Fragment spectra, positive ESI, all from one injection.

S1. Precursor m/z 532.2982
70.0655:14.47 C4H8N+|72.0811:73.97 C4H10N+|74.0603:20.61 C3H8NO+|86.0966:26.68 C5H12N+|102.0550:18.35 C4H8NO2+|132.1019:12.93 C6H14NO2+|155.0816:12.81 C7H11N2O2+|173.0923:56.15 C7H13N2O3+|173.1282:17.24 C8H17N2O2+|187.1444:13.85 C9H19N2O2+|201.0871:100.00 C8H13N2O4+|201.1232:38.18 C9H17N2O3+|233.1500:42.82 C10H21N2O4+|300.1553:19.57 C13H22N3O5+
Result: C23H42N5O9+; most likely C23H41N5O9 as [M+H]+. No structure assigned. Likely class: Carboxylic acids and derivatives. Confidence 1.00. tR 2.6 min.

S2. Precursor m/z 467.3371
69.0703:61.18 C5H9+|81.0702:40.72 C6H9+|95.0856:30.57 C7H11+|97.0650:29.52 C6H9O+|109.1014:38.35 C8H13+|115.0755:100.00 C6H11O2+|251.1797:67.58 C19H23+|253.1958:28.34 C19H25+|269.1900:56.10|287.2007:55.47|359.2738:29.03|377.2840:53.47 C27H37O+|395.2952:53.71 C27H39O2+|413.3055:43.80 C27H41O3+
Result: C27H47O6+; most likely C27H46O6 as [M+H]+. No structure assigned. Confidence 0.91. tR 3.8 min.
Ranked candidates for C27H46O6 [M+H]+: CC(C(O)CCC(C)(O)CO)C1C(O)CC2C3CC=C4CC(O)CCC4(C)C3C(O)CC21C (in silico) (10%); CC(C)(O)CCC(O)C(C)(O)C1CCC2=C3CC(O)C4CC(O)C(O)CC4(C)C3CCC21C (7%); none of these (83%)

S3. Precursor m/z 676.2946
70.0655:100.00 C4H8N+|74.0604:9.03 C3H8NO+|130.0653:19.23 C9H8N+|157.0973:27.37 C7H13N2O2+|159.0767:28.59 C6H11N2O3+|159.0917:9.69 C10H11N2+|167.0820:19.80 C8H11N2O2+|177.0873:14.26 C6H13N2O4+|185.0919:42.33 C8H13N2O3+|189.0872:22.63 C7H13N2O4+|216.1017:21.25 C13H14NO2+|268.1296:11.17|325.1508:14.53|361.1722:93.46
Result: C30H42N7O11+; most likely C30H41N7O11 as [M+H]+. No structure assigned. Confidence 0.92. tR 2.3 min.

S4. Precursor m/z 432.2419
69.0703:92.09 C5H9+|81.0702:26.86 C6H9+|99.0804:17.87 C6H11O+|101.0598:17.32 C5H9O2+|109.1012:27.37 C8H13+|240.1056:100.00 C12H18NO2S+|255.2103:26.10 C19H27+|258.1157:42.58 C12H20NO3S+|286.1111:25.46 C13H20NO4S+|293.2107:39.77 C18H29O3+|304.1211:83.01 C13H22NO5S+|368.2259:23.13 C20H34NO3S+|414.2314:65.14 C21H36NO5S+|432.2406:59.77 C21H38NO6S+ (precursor)
Result: Tentative composition C21H38NO6S+. Confidence 0.73. tR 4.1 min.

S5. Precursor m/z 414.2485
58.0656:11.24 C3H8N+|59.0735:18.95|60.0812:28.37 C3H10N+|81.0701:13.55 C6H9+|85.0285:34.50 C4H5O2+|95.0856:13.05 C7H11+|107.0854:9.36 C8H11+|109.1016:9.15 C8H13+|144.1019:10.61 C7H14NO2+|145.1015:9.63 C11H13+|148.0040:9.47|162.1126:63.87 C7H16NO3+|396.2386:17.36 C21H34NO6+|414.2484:100.00 C21H36NO7+ (precursor)
Result: C21H36NO7+; most likely C21H35NO7 as [M+H]+. No structure assigned. Confidence 0.92. tR 4.5 min.

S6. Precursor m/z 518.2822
60.0448:10.63 C2H6NO+|72.0810:15.17 C4H10N+|86.0965:87.40 C5H12N+|118.0863:9.09 C5H12NO2+|126.0551:8.32 C6H8NO2+|154.0499:10.52 C7H8NO3+|157.1338:19.79 C8H17N2O+|171.0764:11.27 C7H11N2O3+|185.1285:27.34 C9H17N2O2+|189.0871:49.66 C7H13N2O4+|189.1231:15.66 C8H17N2O3+|217.0822:100.00 C8H13N2O5+|330.1656:38.35 C14H24N3O6+|401.2026:11.41 C17H29N4O7+
Result: C22H40N5O9+; most likely C22H39N5O9 as [M+H]+. No structure assigned. Confidence 0.98. tR 2.6 min.

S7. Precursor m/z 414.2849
81.0701:7.95 C6H9+|85.0649:5.10 C5H9O+|157.1014:9.78 C12H13+|159.1170:6.77 C12H15+|251.1794:30.13 C19H23+|255.2116:7.49 C19H27+|269.1904:8.40 C19H25O+|297.2205:5.88 C21H29O+|307.2056:5.23|325.2161:100.00 C22H29O2+|326.2192:10.89|343.2271:43.31 C22H31O3+|361.2387:12.63 C22H33O4+|379.2498:6.03 C22H35O5+
Result: C22H40NO6+; most likely C22H36O6 as [M+NH4]+. No structure assigned. Confidence 0.94. tR 3.5 min.

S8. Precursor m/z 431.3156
81.0701:51.56 C6H9+|95.0857:42.36 C7H11+|101.0600:64.21 C5H9O2+|107.0857:38.75 C8H11+|109.1013:42.92 C8H13+|145.1017:37.99 C11H13+|147.1170:34.91 C11H15+|159.1167:43.14 C12H15+|253.1954:52.39|255.2110:100.00 C19H27+|271.2048:35.82|395.2950:91.36|413.3053:54.88 C27H41O3+|431.3180:42.53 C27H43O4+ (precursor)
Result: Level 3: related to the [M+H-H2O]+ ion of Tigogenin, CC1CCC2(OC1)OC1CC3C4CCC5CC(O)CCC5(C)C4CCC3(C)C1C2C, with +O2 (+31.9898 Da). That gives C27H43O4+. The scaffold is a hypothesis. tR 3.9 min.

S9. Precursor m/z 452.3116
81.0701:3.98 C6H9+|83.0606:3.59 C4H7N2+|95.0604:8.24 C5H7N2+|95.0853:3.05 C7H11+|99.0806:2.75|107.0858:2.13 C8H11+|110.0714:64.70 C5H8N3+|112.0869:6.67 C5H10N3+|121.1011:2.08 C9H13+|156.0770:30.86 C6H10N3O2+|406.3069:18.16|407.3053:3.48|408.3262:3.24|452.3126:100.00 C24H42N3O5+ (precursor)
Result: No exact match. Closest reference: His-CA, CC(CCC(=O)NC(Cc1c[nH]cn1)C(=O)O)C1CCC2C3C(O)CC4CC(O)CCC4(C)C3CC(O)C12C ([M+H-H2O]+ 528.3432), shifted by -76.0313 (-C6H4). That gives C24H42N3O5+. The formula is firmer than the structure. tR 4.0 min.

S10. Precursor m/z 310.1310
69.0704:7.90 C5H9+|70.0654:9.53 C4H8N+|81.0701:18.44 C6H9+|84.0809:22.22 C5H10N+|86.0966:18.55 C5H12N+|93.0698:15.84 C7H9+|95.0857:15.06 C7H11+|120.0806:9.27 C8H10N+|121.1011:30.71 C9H13+|126.0220:100.00 C2H8NO3S+|139.1120:17.96 C9H15O+|246.1155:8.73 C11H20NO3S+|274.1108:97.17 C12H20NO4S+|292.1203:38.28 C12H22NO5S+
Result: C12H24NO6S+; most likely C12H23NO6S as [M+H]+. No structure assigned. Confidence 0.97. tR 2.7 min.
Ranked candidates for C12H23NO6S [M+H]+: O=C(O)CCCCCCCCC(=O)NCCS(=O)(=O)O (in silico) (22%); none of these (78%)

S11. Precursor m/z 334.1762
70.0655:100.00 C4H8N+|72.0811:18.64 C4H10N+|84.0809:22.86 C5H10N+|86.0965:36.47 C5H12N+|120.0806:17.99 C8H10N+|129.1019:27.22 C6H13N2O+|141.1021:8.44 C7H13N2O+|157.0975:8.01 C7H13N2O2+|166.0865:7.71 C9H12NO2+|169.0981:12.65 C8H13N2O2+|174.1324:8.44|187.1080:41.28 C8H15N2O3+|188.0709:15.15 C11H10NO2+|334.1768:15.41 C17H24N3O4+ (precursor)
Result: C17H24N3O4+; most likely C17H23N3O4 as [M+H]+. No structure assigned. Confidence 0.98. tR 2.1 min.
Ranked candidates for C17H23N3O4 [M+H]+: Pro-Ala-Phe, CC(NC(=O)C1CCCN1)C(=O)NC(Cc1ccccc1)C(=O)O (45%); Ala-Pro-Phe, CC(N)C(=O)N1CCCC1C(=O)NC(Cc1ccccc1)C(=O)O (11%); Ala-Phe-Pro, CC(N)C(=O)NC(Cc1ccccc1)C(=O)N1CCCC1C(=O)O (3%); none of these (41%)

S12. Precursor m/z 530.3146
124.0427:100.00 C3H10NO2S+|159.1168:9.74 C12H15+|194.0482:25.37 C6H12NO4S+|209.1328:8.94 C16H17+|222.0795:13.72 C8H16NO4S+|227.1434:9.24 C16H19O+|253.1950:65.77 C19H25+|255.2106:46.88 C19H27+|271.2054:33.74 C19H27O+|293.2260:23.19|317.2259:13.24 C24H29+|335.2367:36.87 C24H31O+|458.2726:22.23 C27H40NO3S+|476.2831:12.04 C27H42NO4S+
Result: C27H48NO7S+; most likely C27H47NO7S as [M+H]+. No structure assigned. Confidence 0.94. tR 4.1 min.

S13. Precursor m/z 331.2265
81.0702:45.83 C6H9+|93.0702:39.21 C7H9+|95.0857:38.09 C7H11+|107.0856:45.36 C8H11+|121.1012:45.19 C9H13+|133.1011:39.45 C10H13+|135.1168:63.77 C10H15+|147.1169:90.62 C11H15+|149.1325:40.26 C11H17+|159.1171:38.04 C12H15+|161.1328:100.00 C12H17+|175.1483:47.88 C13H19+|313.2164:49.29 C21H29O2+|331.2277:88.62 C21H31O3+ (precursor)
Result: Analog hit: Androsterone | CC12CCC3C(CCC4CC(O)CCC43C)C1CCC2=O | [M+H-H2O]+ | delta +58.0055 | +C2H2O2. Ion formula C21H31O3+. The scaffold is a hypothesis. tR 4.0 min.

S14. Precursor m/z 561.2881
70.0655:28.47 C4H8N+|72.0811:100.00 C4H10N+|84.0810:13.02 C5H10N+|86.0965:76.66 C5H12N+|102.0550:17.47 C4H8NO2+|117.0659:16.25 C4H9N2O2+|169.0606:17.27 C7H9N2O3+|243.1366:15.52|283.1146:28.52|283.1516:17.59 C11H19N6O3+|295.1034:37.55|301.0719:32.32|313.1132:18.21|412.1841:13.31 C17H26N5O7+
Result: C23H41N6O10+; most likely C23H40N6O10 as [M+H]+. No structure assigned. Confidence 0.91. tR 2.3 min.

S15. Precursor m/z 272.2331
70.0655:5.07 C4H8N+|84.0809:13.95 C5H10N+|84.9598:23.19|86.0965:14.75 C5H12N+|100.0758:100.00 C5H10NO+|142.1227:18.77 C8H16NO+|171.1495:5.03 C9H19N2O+|174.8994:5.09|192.9110:39.75|210.9210:29.35|220.9062:16.70|248.9007:21.70|266.9120:13.68|272.2331:79.59 C14H30N3O2+ (precursor)
Result: Ion formula C14H30N3O2+; adduct and structure open. Confidence 0.93. tR 1.2 min.

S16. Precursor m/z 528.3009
107.0861:20.41 C8H11+|122.0271:100.00 C3H8NO2S+|124.0429:49.95 C3H10NO2S+|180.1023:24.34 C10H14NO2+|253.1953:81.84 C19H25+|255.2110:62.11 C19H27+|271.2058:21.09 C19H27O+|293.2264:27.34|311.2372:26.51 C22H31O+|331.1660:24.06|335.2355:37.60|353.2472:72.22 C24H33O2+|456.2569:21.61 C27H38NO3S+|474.2671:27.95 C27H40NO4S+
Result: C27H46NO7S+; most likely C27H45NO7S as [M+H]+. No structure assigned. Confidence 0.90. tR 4.1 min.

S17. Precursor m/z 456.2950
95.0855:9.25 C7H11+|101.0597:8.81 C5H9O2+|107.0856:11.30 C8H11+|119.0857:10.13 C9H11+|157.1008:8.69 C12H13+|213.1639:78.61 C16H21+|339.2319:25.85 C23H31O2+|357.2434:100.00 C23H33O3+|358.2465:16.96|367.2291:15.15|375.2511:15.12|385.2376:41.38 C24H33O4+|403.2491:25.44 C24H35O5+|437.3035:9.06
Result: C24H42NO7+; most likely C24H38O7 as [M+NH4]+. No structure assigned. Confidence 0.94. tR 3.8 min.

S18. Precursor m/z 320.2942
58.0656:13.78 C3H8N+|81.0699:1.49|83.0856:1.26|91.0543:41.58 C7H7+|92.0576:1.44|95.0855:1.66|109.1012:1.40|121.1013:1.93 C9H13+|124.0757:1.70 C7H10NO+|149.0964:1.40|228.2323:23.23 C14H30NO+|249.1848:7.84|267.1952:1.66|320.2947:100.00 C21H38NO+ (precursor)
Result: C21H38NO+; most likely C21H38NO as [M]+. No structure assigned. Confidence 0.92. tR 4.4 min.
Ranked candidates for C21H38NO [M]+: benzyl-(12-hydroxydodecyl)-dimethylazanium, C[N+](C)(CCCCCCCCCCCCO)Cc1ccccc1 (49%); benzyl-(11-hydroxydodecyl)-dimethylazanium, CC(O)CCCCCCCCCC[N+](C)(C)Cc1ccccc1 (8%); benzyl-(2-hydroxydodecyl)-dimethylazanium, CCCCCCCCCCC(O)C[N+](C)(C)Cc1ccccc1 (5%); none of these (38%)

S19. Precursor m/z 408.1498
70.0656:12.44 C4H8N+|72.0811:14.82 C4H10N+|84.0813:22.51 C5H10N+|86.0967:12.10 C5H12N+|129.1023:9.97|150.0557:6.75 C8H8NO2+|151.0397:47.07 C8H7O3+|178.0501:25.37 C9H8NO3+|179.0343:100.00 C9H7O4+|182.0445:10.01 C8H8NO4+|196.0605:15.22 C9H10NO4+|238.0725:9.53|285.6917:7.05|358.1130:9.99 C15H20NO9+
Result: Ion formula C16H26NO11+; adduct and structure open. Likely class: Organooxygen compounds. Confidence 0.99. tR 0.9 min.

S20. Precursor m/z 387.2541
81.0701:27.29 C6H9+|93.0700:28.71 C7H9+|95.0855:37.99 C7H11+|107.0857:30.13 C8H11+|119.0859:33.37 C9H11+|121.1014:32.01 C9H13+|133.1015:28.25 C10H13+|145.1015:32.15 C11H13+|159.1170:25.27 C12H15+|232.0947:30.15|333.2204:24.01|351.2331:82.13 C24H31O2+|369.2424:100.00 C24H33O3+|387.2556:79.05 C24H35O4+ (precursor)
Result: [M+H]+ of C24H34O4. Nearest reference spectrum Bufalin, CC12CCC(O)CC1CCC1C2CCC2(C)C(c3ccc(=O)oc3)CCC12O; the fit is partial, so an isomer is as likely. tR 3.9 min.

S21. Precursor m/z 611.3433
126.0913:9.86 C7H12NO+|180.1019:20.61 C10H14NO2+|245.1284:8.99 C14H17N2O2+|285.1593:8.44 C17H21N2O2+|301.1540:27.08 C17H21N2O3+|343.1658:34.79 C19H23N2O4+|344.1731:100.00 C19H24N2O4+•|345.1789:18.13|468.2494:98.10 C26H34N3O5+|469.2529:16.38|478.2627:10.83 C32H34N2O2+•|593.3329:40.58 C33H45N4O6+|594.3368:8.27|611.3430:10.30 C33H47N4O7+ (precursor)
Result: C33H47N4O7+; most likely C33H46N4O7 as [M+H]+. No structure assigned. Confidence 0.96. tR 3.7 min.

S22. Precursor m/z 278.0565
50.0609:3.54|52.0126:3.38|56.0502:3.70|70.0654:7.13 C4H8N+|84.0810:17.59 C5H10N+|86.0967:9.02|114.0663:17.20 C4H8N3O+|133.8610:4.34|134.0325:100.00 C4H5N3NaO+|186.0918:17.85|241.8066:4.63|278.0570:25.93 C10H13N3NaO3S+ (precursor)
Result: C10H13N3NaO3S+; most likely C10H13N3O3S as [M+Na]+. No structure assigned. Confidence 0.96. tR 1.2 min.
Ranked candidates for C10H13N3O3S [M+Na]+: C=C1C(O)C(CO)SC1n1ccc(N)nc1=O (17%); C=C1C(S)C(CO)OC1n1ccc(N)nc1=O (3%); none of these (80%)

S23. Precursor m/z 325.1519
81.0700:2.98|83.0857:4.51 C6H11+|84.0809:3.61|86.0965:3.15|126.0917:6.37 C7H12NO+|136.0758:9.99 C8H10NO+|146.0578:11.69 C7H9NNaO+|164.0707:100.00 C9H10NO2+|165.0741:4.97|182.0813:54.35 C9H12NO3+|202.0839:60.89 C10H13NNaO2+|203.0866:3.79|325.1521:7.68 C17H22N2NaO3+ (precursor)
Result: Ion formula C17H22N2NaO3+; adduct and structure open. Another ion of the same compound would help confirm this. Confidence 0.95. tR 3.1 min.

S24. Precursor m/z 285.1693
69.0702:16.75 C5H9+|73.0651:23.10 C4H9O+|97.0648:10.46 C6H9O+|115.0754:100.00 C6H11O2+|119.0856:49.83 C9H11+|121.1011:10.15 C9H13+|159.1169:88.28 C12H15+|161.1326:14.78 C12H17+|163.1121:10.63 C11H15O+|175.1477:8.15 C13H19+|203.1432:92.63 C14H19O+|221.1538:22.14 C14H21O2+|231.1380:18.48 C15H19O2+|249.1481:7.82 C15H21O3+
Result: Ion formula C15H25O5+; adduct and structure open. Confidence 0.99. tR 2.9 min.

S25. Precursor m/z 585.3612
70.0655:57.28 C4H8N+|72.0811:100.00 C4H10N+|84.0810:14.93 C5H10N+|86.0966:36.01 C5H12N+|120.0809:13.34 C8H10N+|136.0761:7.22 C8H10NO+|169.1338:21.98 C9H17N2O+|171.1129:36.06 C8H15N2O2+|171.1494:7.74 C9H19N2O+|197.1286:18.62 C10H17N2O2+|199.1081:34.59 C9H15N2O3+|280.1662:13.24 C14H22N3O3+|298.1756:40.65 C14H24N3O4+|397.2451:19.64 C19H33N4O5+
Result: C27H49N6O8+; most likely C27H48N6O8 as [M+H]+. No structure assigned. Confidence 0.92. tR 2.8 min.
Ranked candidates for C27H48N6O8 [M+H]+: CC(NC(=O)C(NC(=O)C(NC(=O)C1CCCN1C(=O)C(N)C(C)O)C(C)C)C(C)C)C(=O)NC(C(=O)O)C(C)C (in silico) (16%); none of these (84%)

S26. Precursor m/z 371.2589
81.0701:29.76 C6H9+|93.0699:19.18 C7H9+|95.0856:30.93 C7H11+|107.0856:22.88 C8H11+|133.1014:25.02 C10H13+|145.1016:29.30 C11H13+|157.1010:22.67 C12H13+|159.1172:31.35 C12H15+|211.1487:26.37 C16H19+|227.1796:79.83 C17H23+|310.2360:28.64|335.2362:21.63 C24H31O+|353.2478:100.00 C24H33O2+|371.2585:87.06 C24H35O3+ (precursor)
Result: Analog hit: cholic acid | CC(CCC(=O)O)C1CCC2C3C(O)CC4CC(O)CCC4(C)C3CC(O)C12C | [M+H-2H2O]+ | delta -2.0157 | -H2. That gives C24H35O3+. The link is tentative. tR 4.2 min.

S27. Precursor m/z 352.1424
81.0700:15.25 C6H9+|123.1168:12.98 C9H15+|124.0758:14.65 C7H10NO+|126.0220:100.00 C2H8NO3S+|147.1167:16.99 C11H15+|153.1273:19.38 C10H17O+|166.0864:27.32 C9H12NO2+|181.1224:20.78 C11H17O2+|183.1383:31.10 C11H19O2+|196.0969:25.24 C10H14NO3+|209.1175:36.40 C12H17O3+|210.1134:11.76 C11H16NO3+|281.2256:16.78|306.1362:64.21 C13H24NO5S+
Result: C14H26NO7S+; most likely C14H25NO7S as [M+H]+. No structure assigned. Confidence 0.96. tR 3.3 min.

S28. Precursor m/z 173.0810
69.0339:100.00 C4H5O+|84.9599:3.68|87.0442:24.90 C4H7O2+|122.0193:23.47|125.9614:5.14|126.0917:3.01|130.9667:7.01|132.0038:4.00|148.9771:15.36|149.9408:6.36|149.9619:3.53|150.0143:32.10|156.1019:8.84|173.0791:5.14 C8H13O4+ (precursor)
Result: Ion formula C8H13O4+; adduct and structure open. Another ion of the same compound would help confirm this. Confidence 0.95. tR 1.8 min.

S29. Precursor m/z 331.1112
70.0656:23.19 C4H8N+|72.0812:8.51 C4H10N+|84.0445:5.11 C4H6NO+|84.0810:9.66 C5H10N+|86.0966:23.45 C5H12N+|88.0391:4.14 C3H6NO2+|102.0549:4.46 C4H8NO2+|110.0714:5.18|112.0761:3.96|120.0810:6.79 C8H10N+|129.1025:8.44 C6H13N2O+|149.0607:5.55 C9H9O2+|163.0452:100.00 C9H9NS+•|331.1082:39.70 C17H19N2O3S+ (precursor)
Result: Level 4: C17H18N2O3S | [M+H]+. tR 2.0 min.

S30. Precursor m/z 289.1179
70.0656:4.93 C4H8N+|84.0810:12.12 C5H10N+|86.0965:16.87 C5H12N+|90.9767:11.02|107.0491:5.79 C7H7O+|120.0810:4.97 C8H10N+|130.0860:5.23 C6H12NO2+|187.0863:19.52 C11H11N2O+|217.0971:57.13 C12H13N2O2+|228.1585:5.08|237.9091:4.87|243.1136:5.13 C14H15N2O2+|271.1056:5.64|289.1183:100.00 C15H17N2O4+ (precursor)
Result: Ion formula C15H17N2O4+; adduct and structure open. Confidence 0.92. tR 2.5 min.

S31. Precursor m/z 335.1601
70.0655:3.13|72.0813:2.73|84.0808:3.11|86.0965:4.18 C5H12N+|136.0755:3.98|181.0973:4.62 C9H13N2O2+|230.1052:2.94|243.1128:15.03 C14H15N2O2+|257.1286:3.16|270.0998:10.97 C15H14N2O3+•|285.1231:100.00 C16H17N2O3+|286.1263:8.36|303.1335:28.42 C16H19N2O4+|304.1367:2.56
Result: C17H23N2O5+; most likely C17H22N2O5 as [M+H]+. No structure assigned. Confidence 0.73. tR 2.7 min.

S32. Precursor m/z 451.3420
69.0702:12.88 C5H9+|81.0701:40.23 C6H9+|95.0857:12.14 C7H11+|99.0805:53.91 C6H11O+|109.1012:15.39 C8H13+|127.1118:33.91 C8H15O+|253.1951:26.59|269.1898:22.40|271.2066:16.59|287.2000:19.21|308.1131:19.31|397.3107:13.55 C27H41O2+|433.3314:100.00 C27H45O4+|434.3358:14.36
Result: C27H47O5+; most likely C27H46O5 as [M+H]+. No structure assigned. Likely class: Steroids and steroid derivatives. Confidence 0.86. tR 3.6 min.

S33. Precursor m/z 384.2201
81.0701:66.36 C6H9+|85.0109:84.23 C4H5S+|91.0543:42.41 C7H7+|93.0699:57.37 C7H9+|95.0854:50.39 C7H11+|107.0854:45.70 C8H11+|119.0855:56.15 C9H11+|121.1006:43.36 C9H13+|127.0212:100.00 C6H7OS+|131.0859:53.37 C10H11+|145.0318:45.85 C6H9O2S+|145.1015:47.78 C11H13+|331.2262:44.12|367.1945:80.91 C20H31O4S+
Result: Tentative composition C20H34NO4S+. Confidence 0.69. tR 4.4 min.
